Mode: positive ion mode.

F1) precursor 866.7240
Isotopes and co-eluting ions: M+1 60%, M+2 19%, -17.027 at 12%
tall: 60.9372	67.0548 [C5H7+]	69.0706 [C5H9+]	79.0546 [C6H7+]	81.0705 [C6H9+]	83.0861 [C6H11+]	93.0705 [C7H9+]	95.0863 [C7H11+]	107.0859 [C8H11+]	109.1014 [C8H13+]	121.1016 [C9H13+]	135.1169 [C10H15+]	149.1327 [C11H17+]	567.4403	571.4727 [C37H63O4+]
medium: 91.0552 [C7H7+]	97.1016 [C7H13+]	119.0860 [C9H11+]	123.1174 [C9H15+]	133.1013 [C10H13+]	145.1019 [C11H13+]	147.1170 [C11H15+]	159.1176 [C12H15+]	161.1333 [C12H17+]	173.1321	335.2628 [C24H33N+•]	595.4681	599.5016
Interpretation: Ion C55H96NO6+, likely [M+NH4]+ of C55H92O6; structure open. Likely class: Glycerolipids. (p = 0.94). RT = 13.6 min

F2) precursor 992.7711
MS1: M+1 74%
tall: 79.0548 [C6H7+]	81.0706 [C6H9+]	91.0548 [C7H7+]	93.0705 [C7H9+]	95.0861 [C7H11+]	105.0704 [C8H9+]	107.0864 [C8H11+]	117.0702 [C9H9+]	119.0856 [C9H11+]	121.1015 [C9H13+]	131.0859 [C10H11+]	133.1014 [C10H13+]	647.5047 [C43H67O4+]
medium: 83.0861 [C6H11+]	109.1017 [C8H13+]	123.1172 [C9H15+]	129.0703 [C10H9+]	135.1172 [C10H15+]	145.1013 [C11H13+]	147.1171 [C11H15+]	157.1014 [C12H13+]	159.1170 [C12H15+]	161.1327 [C12H17+]	171.1171 [C13H15+]	173.1330 [C13H17+]	201.1644 [C15H21+]	337.2740	695.4995
Interpretation: Ion C65H102NO6+, likely [M+NH4]+ of C65H98O6; structure open. Likely class: Glycerolipids. (p = 1.00). RT = 13.6 min

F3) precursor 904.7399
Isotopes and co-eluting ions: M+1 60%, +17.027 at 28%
tall: 67.0549 [C5H7+]	69.0705 [C5H9+]	79.0547 [C6H7+]	81.0705 [C6H9+]	91.0551 [C7H7+]	93.0703 [C7H9+]	95.0861 [C7H11+]	105.0708 [C8H9+]	107.0860 [C8H11+]	109.1013 [C8H13+]	117.0709 [C9H9+]	119.0860 [C9H11+]	121.1017 [C9H13+]	131.0856 [C10H11+]	133.1019 [C10H13+]	135.1176 [C10H15+]	145.1019 [C11H13+]	159.1176 [C12H15+]	215.0820	215.1017	215.1224	559.4737 [C36H63O4+]	585.4842
medium: 83.0864 [C6H11+]	149.1327 [C11H17+]	161.1327 [C12H17+]	201.1656 [C15H21+]	609.4876
Interpretation: triacylglycerol; TG 55:9; C58H94O6; [M+NH4]+. Sum composition; the individual chains are not resolved. RT = 13.6 min

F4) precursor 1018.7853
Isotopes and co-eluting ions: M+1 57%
tall: 79.0550	81.0705	91.0547 [C7H7+]	93.0704 [C7H9+]	95.0861 [C7H11+]	105.0704 [C8H9+]	107.0859 [C8H11+]	117.0704 [C9H9+]	119.0859 [C9H11+]	121.1015 [C9H13+]	131.0858 [C10H11+]	133.1013 [C10H13+]	145.1018 [C11H13+]	159.1169 [C12H15+]	184.0730 [C9H12O4+•]	673.5182
medium: 109.1016 [C8H13+]	129.0701 [C10H9+]	135.1168 [C10H15+]	143.0856 [C11H11+]	147.1166 [C11H15+]	157.1010 [C12H13+]	169.1010 [C13H13+]	171.1169 [C13H15+]	173.1328 [C13H17+]	185.1328 [C14H17+]	201.1640 [C15H21+]	703.9273
Interpretation: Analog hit: TG 62:15 | [M+NH4]+ | delta +28.0313 | +C2H4. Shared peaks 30, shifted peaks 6. Ion C67H104NO6+, neutral C67H100O6. Likely change: C2H4 more (chain two carbons longer, or two methyls). The scaffold is a hypothesis. RT = 13.6 min

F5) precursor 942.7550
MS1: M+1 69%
tall: 67.0550 [C5H7+]	69.0705 [C5H9+]	79.0548 [C6H7+]	81.0706 [C6H9+]	83.0861 [C6H11+]	91.0548 [C7H7+]	93.0705 [C7H9+]	95.0860 [C7H11+]	105.0704 [C8H9+]	107.0859 [C8H11+]	109.1014 [C8H13+]	117.0704 [C9H9+]	119.0860 [C9H11+]	121.1013 [C9H13+]	131.0857 [C10H11+]	133.1016 [C10H13+]	135.1170 [C10H15+]	145.1014 [C11H13+]	159.1167 [C12H15+]	161.1327 [C12H17+]	339.2900 [C21H39O3+]	597.4907 [C39H65O4+]
medium: 123.1171 [C9H15+]	157.1012 [C12H13+]	171.1171 [C13H15+]	173.1327 [C13H17+]	201.1637 [C15H21+]	649.5154
Interpretation: Ion C61H100NO6+, likely [M+NH4]+ of C61H96O6; structure open. Likely class: Glycerolipids. (p = 0.99). RT = 13.7 min

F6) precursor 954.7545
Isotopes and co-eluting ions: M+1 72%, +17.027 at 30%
tall: 67.0549 [C5H7+]	69.0706 [C5H9+]	79.0549 [C6H7+]	81.0704 [C6H9+]	83.0861 [C6H11+]	91.0548 [C7H7+]	93.0705 [C7H9+]	95.0862 [C7H11+]	97.1016 [C7H13+]	105.0706 [C8H9+]	107.0860 [C8H11+]	109.1017 [C8H13+]	117.0702 [C9H9+]	119.0858 [C9H11+]	121.1013 [C9H13+]	131.0858 [C10H11+]	133.1014 [C10H13+]	135.1169 [C10H15+]	145.1016 [C11H13+]	331.2632	332.2668	609.4885 [C40H65O4+]
medium: 71.0861 [C5H11+]	85.1018 [C6H13+]	123.1170 [C9H15+]	171.1170 [C13H15+]	184.0735 [C9H12O4+•]	301.6804
Interpretation: Ion C62H100NO6+, likely [M+NH4]+ of C62H96O6; structure open. Likely class: Glycerolipids. (p = 0.97). RT = 13.7 min

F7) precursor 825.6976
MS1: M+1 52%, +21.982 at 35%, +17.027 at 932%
tall: 67.0549 [C5H7+]	69.0705 [C5H9+]	71.0861 [C5H11+]	81.0705 [C6H9+]	95.0861 [C7H11+]	109.1017 [C8H13+]	121.1015 [C9H13+]	135.1168 [C10H15+]	261.2216 [C18H29O+]	547.4695	597.4894 [C39H65O4+]	825.6962 [C53H93O6+ (precursor)]
medium: 79.0547 [C6H7+]	83.0859 [C6H11+]	85.1016 [C6H13+]	93.0703 [C7H9+]	97.1017 [C7H13+]	107.0858 [C8H11+]	111.1172 [C8H15+]	123.1170 [C9H15+]	133.1007	147.1167 [C11H15+]	149.1324 [C11H17+]	159.1170 [C12H15+]	161.1324 [C12H17+]	163.1487 [C12H19+]	317.2469	571.4722
Interpretation: Best ion formula, uncertain: C53H93O6+. RT = 13.8 min

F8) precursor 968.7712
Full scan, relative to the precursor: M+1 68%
tall: 67.0550 [C5H7+]	69.0705 [C5H9+]	79.0548 [C6H7+]	81.0705 [C6H9+]	83.0861 [C6H11+]	91.0549 [C7H7+]	93.0705 [C7H9+]	95.0862 [C7H11+]	105.0705 [C8H9+]	107.0860 [C8H11+]	109.1015 [C8H13+]	117.0706 [C9H9+]	119.0860 [C9H11+]	121.1017 [C9H13+]	131.0860 [C10H11+]	133.1013 [C10H13+]	135.1173 [C10H15+]	143.0858 [C11H11+]	145.1014 [C11H13+]	159.1174 [C12H15+]	173.1326 [C13H17+]	201.1640 [C15H21+]	215.0118	215.0315	339.2895	623.5081	649.5176
medium: 97.1018 [C7H13+]
Interpretation: Ion formula C63H102NO6+; adduct and structure open. Likely class: Glycerolipids. (p = 1.00). RT = 13.8 min

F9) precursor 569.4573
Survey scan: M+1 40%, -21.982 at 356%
tall: 67.0550 [C5H7+]	69.0706 [C5H9+]	79.0549 [C6H7+]	81.0706 [C6H9+]	93.0704 [C7H9+]	95.0861 [C7H11+]	107.0859 [C8H11+]	109.1017 [C8H13+]	121.1015 [C9H13+]	135.1172 [C10H15+]	569.4571 [C37H61O4+ (precursor)]
medium: 55.0550 [C4H7+]	57.0707 [C4H9+]	83.0862 [C6H11+]	91.0548 [C7H7+]	97.1018 [C7H13+]	105.0704 [C8H9+]	119.0860 [C9H11+]	123.1172 [C9H15+]	131.0858 [C10H11+]	133.1016 [C10H13+]	145.1012 [C11H13+]	147.1168 [C11H15+]	149.1328 [C11H17+]	159.1173 [C12H15+]	161.1330 [C12H17+]	215.1830	261.2218 [C18H29O+]
Interpretation: Best ion formula, uncertain: C37H61O4+. RT = 13.8 min

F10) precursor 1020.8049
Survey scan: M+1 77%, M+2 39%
tall: 79.0548 [C6H7+]	81.0705 [C6H9+]	91.0548 [C7H7+]	93.0704 [C7H9+]	95.0860 [C7H11+]	105.0705 [C8H9+]	107.0861 [C8H11+]	109.1015 [C8H13+]	117.0701 [C9H9+]	119.0860 [C9H11+]	121.1019 [C9H13+]	131.0860 [C10H11+]	133.1017 [C10H13+]	145.1011 [C11H13+]	159.1167 [C12H15+]	647.5020	675.5334
medium: 83.0860 [C6H11+]	123.1171 [C9H15+]	129.0705 [C10H9+]	135.1165 [C10H15+]	143.0853 [C11H11+]	147.1165 [C11H15+]	161.1328 [C12H17+]	171.1170 [C13H15+]	173.1325 [C13H17+]	185.1327 [C14H17+]	703.1742
Interpretation: Ion C67H106NO6+, likely [M+NH4]+ of C67H102O6; structure open. Likely class: Glycerolipids. (p = 0.93). RT = 13.8 min

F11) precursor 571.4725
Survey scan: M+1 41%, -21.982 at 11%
tall: 55.0550 [C4H7+]	67.0549 [C5H7+]	69.0706 [C5H9+]	79.0548 [C6H7+]	81.0705 [C6H9+]	83.0861 [C6H11+]	93.0704 [C7H9+]	95.0860 [C7H11+]	107.0860 [C8H11+]	109.1016 [C8H13+]	121.1015 [C9H13+]	135.1169 [C10H15+]	571.4728 [C37H63O4+ (precursor)]
medium: 57.0706 [C4H9+]	71.0863 [C5H11+]	91.0547 [C7H7+]	97.1016 [C7H13+]	105.0704 [C8H9+]	119.0860 [C9H11+]	123.1172 [C9H15+]	131.0858 [C10H11+]	133.1015 [C10H13+]	137.1324 [C10H17+]	147.1172 [C11H15+]	149.1328 [C11H17+]	161.1330 [C12H17+]	215.1543	261.2210
Interpretation: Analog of DG 36:6; mass difference -42.0106, -C2H2O. (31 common, 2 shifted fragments) That gives C37H62O4 ([M+H]+). Treat the relationship as a lead only. RT = 13.9 min

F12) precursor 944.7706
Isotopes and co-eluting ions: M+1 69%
tall: 67.0550 [C5H7+]	79.0548 [C6H7+]	81.0705 [C6H9+]	91.0546 [C7H7+]	93.0704 [C7H9+]	95.0861 [C7H11+]	107.0858 [C8H11+]	109.1015 [C8H13+]	121.1014 [C9H13+]	599.5032	647.5047 [C43H67O4+]
medium: 69.0706 [C5H9+]	83.0862 [C6H11+]	97.1016 [C7H13+]	105.0703 [C8H9+]	117.0704 [C9H9+]	119.0861 [C9H11+]	123.1175 [C9H15+]	131.0861 [C10H11+]	133.1015 [C10H13+]	135.1173 [C10H15+]	145.1016 [C11H13+]	147.1173 [C11H15+]	159.1178 [C12H15+]	161.1330 [C12H17+]	175.1486 [C13H19+]	263.2374 [C18H31O+]	597.4868
Interpretation: Level 3: TG 58:10 | C61H98O6 | [M+NH4]+. RT = 13.9 min

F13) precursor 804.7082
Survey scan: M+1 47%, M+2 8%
tall: 57.0707 [C4H9+]	67.0549 [C5H7+]	69.0706 [C5H9+]	71.0862 [C5H11+]	81.0705 [C6H9+]	95.0859 [C7H11+]	97.1018 [C7H13+]	109.1014 [C8H13+]	121.1016 [C9H13+]	123.1173 [C9H15+]	509.4566	545.4561	559.4729 [C36H63O4+]
medium: 60.9390	79.0549 [C6H7+]	83.0863 [C6H11+]	85.1019 [C6H13+]	93.0706 [C7H9+]	107.0864 [C8H11+]	111.1176 [C8H15+]	135.1175 [C10H15+]	137.1328 [C10H17+]	149.1325 [C11H17+]	261.2213	507.4399	531.4417 [C34H59O4+]	573.4922 [C37H65O4+]	702.5335
Interpretation: Level 3: TG 47:3 | C50H90O6 | [M+NH4]+. Only the total of carbons and double bonds is known. RT = 13.9 min

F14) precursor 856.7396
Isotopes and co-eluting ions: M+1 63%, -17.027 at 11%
tall: 67.0549 [C5H7+]	69.0706 [C5H9+]	81.0704 [C6H9+]	93.0704 [C7H9+]	95.0860 [C7H11+]	107.0862 [C8H11+]	109.1015 [C8H13+]	121.1014 [C9H13+]	123.1173 [C9H15+]	135.1168 [C10H15+]	559.4742 [C36H63O4+]	561.4891 [C36H65O4+]	597.4851
medium: 60.9386	71.0862 [C5H11+]	79.0549 [C6H7+]	83.0861 [C6H11+]	85.1017 [C6H13+]	97.1019 [C7H13+]	111.1174 [C8H15+]	133.1013 [C10H13+]	137.1329 [C10H17+]	149.1331 [C11H17+]	261.2219 [C18H29O+]	557.4556	571.4744 [C37H63O4+]	585.4878	599.4986
Interpretation: triacylglycerol; TG 51:5; C54H94O6; [M+NH4]+. RT = 14.0 min

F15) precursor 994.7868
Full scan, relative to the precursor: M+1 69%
tall: 69.0705 [C5H9+]	79.0549 [C6H7+]	81.0704 [C6H9+]	91.0548 [C7H7+]	93.0706 [C7H9+]	95.0862 [C7H11+]	105.0705 [C8H9+]	109.1018 [C8H13+]	117.0701 [C9H9+]	119.0863 [C9H11+]	121.1017 [C9H13+]	131.0862 [C10H11+]	649.5201 [C43H69O4+]
medium: 71.0863 [C5H11+]	83.0861 [C6H11+]	97.1019 [C7H13+]	107.0863 [C8H11+]	123.1178 [C9H15+]	129.0705 [C10H9+]	133.1015 [C10H13+]	135.1176 [C10H15+]	143.0860 [C11H11+]	145.1016 [C11H13+]	147.1171 [C11H15+]	157.1013 [C12H13+]	159.1169 [C12H15+]	171.1173 [C13H15+]	339.2899 [C21H39O3+]
Interpretation: triacylglycerol; TG 62:13; C65H100O6; [M+NH4]+. RT = 14.0 min

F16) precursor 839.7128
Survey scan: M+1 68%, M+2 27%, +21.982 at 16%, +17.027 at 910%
tall: 67.0548 [C5H7+]	69.0705 [C5H9+]	71.0860 [C5H11+]	81.0706 [C6H9+]	83.0860 [C6H11+]	95.0861 [C7H11+]	97.1018 [C7H13+]	109.1018 [C8H13+]	121.1017 [C9H13+]	123.1173 [C9H15+]	135.1168 [C10H15+]	149.1330 [C11H17+]	215.0206	215.0411	261.2218 [C18H29O+]	561.4891 [C36H65O4+]	597.4878	839.7173 [C54H95O6+ (precursor)]
medium: 93.0702 [C7H9+]	107.0863 [C8H11+]	133.1014 [C10H13+]	147.1170 [C11H15+]	161.1325 [C12H17+]	163.1487 [C12H19+]	214.9993	299.2580	317.2475	523.4498
Interpretation: Ion C54H95O6+, likely [M+H]+ of C54H94O6; structure open. Likely class: Glycerolipids. (p = 0.97). RT = 14.0 min

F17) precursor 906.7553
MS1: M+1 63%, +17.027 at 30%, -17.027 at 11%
tall: 67.0549 [C5H7+]	79.0548 [C6H7+]	81.0705 [C6H9+]	91.0546 [C7H7+]	93.0705 [C7H9+]	95.0860 [C7H11+]	107.0861 [C8H11+]	109.1019 [C8H13+]	121.1016 [C9H13+]	131.0854 [C10H11+]	133.1016 [C10H13+]	561.4890 [C36H65O4+]	587.5030
medium: 69.0705 [C5H9+]	71.0863 [C5H11+]	83.0861 [C6H11+]	97.1016 [C7H13+]	105.0703 [C8H9+]	117.0699 [C9H9+]	119.0860 [C9H11+]	123.1169 [C9H15+]	135.1168 [C10H15+]	145.1014 [C11H13+]	147.1164	159.1167 [C12H15+]	173.1322	201.1639 [C15H21+]	611.4988
Interpretation: Ion C58H100NO6+, likely [M+NH4]+ of C58H96O6; structure open. Likely class: Glycerolipids. (p = 0.98). RT = 14.0 min

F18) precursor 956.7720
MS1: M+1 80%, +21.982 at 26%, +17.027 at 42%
tall: 67.0550 [C5H7+]	69.0705 [C5H9+]	79.0550 [C6H7+]	81.0707 [C6H9+]	83.0859 [C6H11+]	91.0548 [C7H7+]	93.0705 [C7H9+]	95.0862 [C7H11+]	105.0705 [C8H9+]	107.0858 [C8H11+]	109.1018 [C8H13+]	117.0702 [C9H9+]	119.0859 [C9H11+]	121.1012 [C9H13+]	131.0855 [C10H11+]	133.1014 [C10H13+]	145.1011 [C11H13+]	159.1172 [C12H15+]	184.0737	201.1638 [C15H21+]	327.2881	611.5073 [C40H67O4+]	637.5166
medium: 129.0700 [C10H9+]	147.1169 [C11H15+]	157.1009 [C12H13+]	171.1164	173.1318
Interpretation: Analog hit: TG 58:12 | [M+NH4]+ | delta +16.0313 | +CH4. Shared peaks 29, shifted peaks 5. Likely C62H98O6, observed as [M+NH4]+. The scaffold is a hypothesis. RT = 14.0 min

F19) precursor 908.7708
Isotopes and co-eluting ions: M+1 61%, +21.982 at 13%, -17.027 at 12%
tall: 67.0549 [C5H7+]	69.0705 [C5H9+]	79.0551 [C6H7+]	81.0706 [C6H9+]	93.0705 [C7H9+]	95.0860 [C7H11+]	107.0860 [C8H11+]	109.1015 [C8H13+]	121.1016 [C9H13+]	135.1169 [C10H15+]	261.2220 [C18H29O+]	595.4736 [C39H63O4+]	613.5220 [C40H69O4+]
medium: 83.0862 [C6H11+]	91.0545 [C7H7+]	97.1017 [C7H13+]	105.0701 [C8H9+]	119.0858 [C9H11+]	123.1172 [C9H15+]	131.0860 [C10H11+]	133.1008 [C10H13+]	147.1173 [C11H15+]	149.1330 [C11H17+]	301.6854	585.4848	599.5023	609.4864	611.4990
Interpretation: Lipid: TG 55:7 (C58H98O6, [M+NH4]+). RT = 14.1 min

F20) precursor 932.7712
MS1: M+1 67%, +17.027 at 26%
tall: 79.0549 [C6H7+]	81.0704 [C6H9+]	93.0707 [C7H9+]	95.0861 [C7H11+]	107.0860 [C8H11+]	109.1019 [C8H13+]	121.1013 [C9H13+]	587.5035
medium: 67.0549 [C5H7+]	69.0707 [C5H9+]	71.0863 [C5H11+]	83.0861 [C6H11+]	85.1019 [C6H13+]	91.0547 [C7H7+]	97.1017 [C7H13+]	105.0702 [C8H9+]	117.0703 [C9H9+]	119.0858 [C9H11+]	131.0860 [C10H11+]	133.1012 [C10H13+]	135.1169 [C10H15+]	137.1331 [C10H17+]	147.1175 [C11H15+]	159.1169 [C12H15+]	161.1316	327.2891	637.5179	645.4875
Interpretation: Level 3: TG 57:9 | C60H98O6 | [M+NH4]+. Sum composition; the individual chains are not resolved. RT = 14.2 min

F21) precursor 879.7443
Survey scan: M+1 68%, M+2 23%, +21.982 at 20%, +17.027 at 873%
tall: 67.0549 [C5H7+]	69.0706 [C5H9+]	81.0705 [C6H9+]	83.0860 [C6H11+]	93.0705 [C7H9+]	95.0861 [C7H11+]	107.0859 [C8H11+]	109.1016 [C8H13+]	121.1016 [C9H13+]	123.1172 [C9H15+]	135.1169 [C10H15+]	261.2220 [C18H29O+]	597.4905 [C39H65O4+]	599.5042 [C39H67O4+]	879.7443 [C57H99O6+ (precursor)]
medium: 97.1016 [C7H13+]	119.0860 [C9H11+]	133.1018 [C10H13+]	145.1016 [C11H13+]	147.1174 [C11H15+]	149.1323 [C11H17+]	161.1326 [C12H17+]	175.1485 [C13H19+]	317.2466	339.2892	523.4522 [C36H59O2+]	541.4628 [C36H61O3+]	601.5186
Interpretation: Ion C57H99O6+, likely [M+H]+ of C57H98O6; structure open. (p = 1.00). RT = 14.2 min

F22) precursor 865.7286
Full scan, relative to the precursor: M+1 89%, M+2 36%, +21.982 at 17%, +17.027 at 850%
tall: 67.0548 [C5H7+]	69.0704 [C5H9+]	71.0861 [C5H11+]	81.0704 [C6H9+]	83.0860 [C6H11+]	95.0861 [C7H11+]	97.1016 [C7H13+]	107.0859 [C8H11+]	109.1016 [C8H13+]	121.1015 [C9H13+]	131.0856 [C10H11+]	133.1012 [C10H13+]	135.1166 [C10H15+]	145.1012 [C11H13+]	147.1178 [C11H15+]	149.1325 [C11H17+]	161.1326 [C12H17+]	175.1478	201.1632	241.1952 [C18H25+]	259.2068 [C18H27O+]	261.2206	285.2210	865.7292 [C56H97O6+ (precursor)]
medium: 85.1016 [C6H13+]	93.0703 [C7H9+]	123.1169 [C9H15+]	159.1169 [C12H15+]
Interpretation: Ion C56H97O6+, likely [M+H]+ of C56H96O6; structure open. Likely class: Glycerolipids. (p = 0.91). RT = 14.2 min

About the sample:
Organism: Danio rerio
Acquired on: Thermo Q Exactive HF-X Orbitrap
Material: muscle
Method: reversed phase C18, positive/negative switching, lipidomics
Time: 4 weeks
Genotype: wild type
Sample: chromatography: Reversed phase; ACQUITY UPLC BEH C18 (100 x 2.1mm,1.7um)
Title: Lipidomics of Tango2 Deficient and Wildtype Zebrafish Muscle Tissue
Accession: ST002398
